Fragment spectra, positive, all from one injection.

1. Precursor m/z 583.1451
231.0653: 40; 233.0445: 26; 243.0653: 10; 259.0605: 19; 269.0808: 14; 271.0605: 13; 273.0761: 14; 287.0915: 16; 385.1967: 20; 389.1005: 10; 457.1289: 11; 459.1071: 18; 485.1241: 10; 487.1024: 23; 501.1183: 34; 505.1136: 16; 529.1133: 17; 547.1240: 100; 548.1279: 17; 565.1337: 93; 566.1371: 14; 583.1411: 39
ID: Fragment formulas: 565.1337 C29H25O12+, 547.1240 C29H23O11+. C29H27O13+; most likely C29H26O13 as [M+H]+. No structure assigned. Eluted at 4.2 min.

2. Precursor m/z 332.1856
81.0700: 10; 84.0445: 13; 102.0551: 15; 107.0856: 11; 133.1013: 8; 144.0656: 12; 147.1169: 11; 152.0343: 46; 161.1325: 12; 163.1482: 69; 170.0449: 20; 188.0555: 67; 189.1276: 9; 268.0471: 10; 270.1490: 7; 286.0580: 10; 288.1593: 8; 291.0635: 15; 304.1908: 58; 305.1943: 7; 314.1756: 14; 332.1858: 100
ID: Fragment formulas: 314.1756 C19H24NO3+, 304.1908 C18H26NO3+, 170.0449 C7H8NO4+, 163.1482 C12H19+, 152.0343 C7H6NO3+, 102.0551 C4H8NO2+. The ion is C19H26NO4+. Eluted at 4.2 min.

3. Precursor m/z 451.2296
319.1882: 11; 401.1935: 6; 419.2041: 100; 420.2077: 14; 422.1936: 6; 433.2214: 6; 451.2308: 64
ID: C22H36NaO8+; most likely C22H36O8 as [M+Na]+. No structure assigned. Eluted at 4.2 min.

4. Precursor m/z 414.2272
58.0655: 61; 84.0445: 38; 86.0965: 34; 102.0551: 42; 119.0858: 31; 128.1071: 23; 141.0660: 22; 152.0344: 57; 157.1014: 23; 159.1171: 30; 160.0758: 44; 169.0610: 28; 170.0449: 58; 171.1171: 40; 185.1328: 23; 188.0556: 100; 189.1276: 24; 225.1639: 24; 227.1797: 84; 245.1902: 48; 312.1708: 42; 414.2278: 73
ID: The ion is C24H32NO5+. Eluted at 4.2 min.

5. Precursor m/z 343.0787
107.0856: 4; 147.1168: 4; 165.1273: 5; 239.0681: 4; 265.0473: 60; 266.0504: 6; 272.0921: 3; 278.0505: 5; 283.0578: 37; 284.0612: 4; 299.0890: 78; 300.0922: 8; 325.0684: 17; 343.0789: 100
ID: C16H16NaO7+; most likely C16H16O7 as [M+Na]+. No structure assigned. Eluted at 4.2 min.

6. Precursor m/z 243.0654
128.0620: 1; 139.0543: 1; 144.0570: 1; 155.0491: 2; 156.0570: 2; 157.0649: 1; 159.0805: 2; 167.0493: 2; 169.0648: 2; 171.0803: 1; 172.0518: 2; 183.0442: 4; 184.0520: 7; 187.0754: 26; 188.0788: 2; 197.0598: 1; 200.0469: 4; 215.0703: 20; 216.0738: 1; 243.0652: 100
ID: Fragments: 215.0703 C13H11O3+, 187.0754 C12H11O2+, 183.0442 C12H7O2+. The ion is C14H11O4+. Eluted at 4.2 min.

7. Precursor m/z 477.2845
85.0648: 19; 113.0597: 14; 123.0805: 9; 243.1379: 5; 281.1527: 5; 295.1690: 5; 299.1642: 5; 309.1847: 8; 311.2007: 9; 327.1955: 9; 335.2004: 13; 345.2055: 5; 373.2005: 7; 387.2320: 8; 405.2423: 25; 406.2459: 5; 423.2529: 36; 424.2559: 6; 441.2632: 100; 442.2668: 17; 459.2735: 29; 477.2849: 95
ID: The ion is C27H41O7+. Eluted at 4.2 min.

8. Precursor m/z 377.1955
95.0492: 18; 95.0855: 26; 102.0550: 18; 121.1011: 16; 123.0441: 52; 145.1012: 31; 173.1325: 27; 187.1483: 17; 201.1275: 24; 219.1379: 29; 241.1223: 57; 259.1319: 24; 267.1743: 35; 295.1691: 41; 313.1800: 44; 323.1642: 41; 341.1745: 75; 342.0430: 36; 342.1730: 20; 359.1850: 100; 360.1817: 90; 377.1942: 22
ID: C21H29O6+; most likely C21H28O6 as [M+H]+. No structure assigned. Eluted at 4.3 min.

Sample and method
Sample origin: Alternaria
MS platform: Q Exactive
Study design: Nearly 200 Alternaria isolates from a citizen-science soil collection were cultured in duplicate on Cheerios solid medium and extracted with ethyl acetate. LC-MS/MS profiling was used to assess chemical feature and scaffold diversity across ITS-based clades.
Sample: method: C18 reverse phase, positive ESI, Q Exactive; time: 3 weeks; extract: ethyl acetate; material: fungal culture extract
Project: Chemical and Genetic Fungal Diversity
Tags: LCMS, ALTERNARIA
Repository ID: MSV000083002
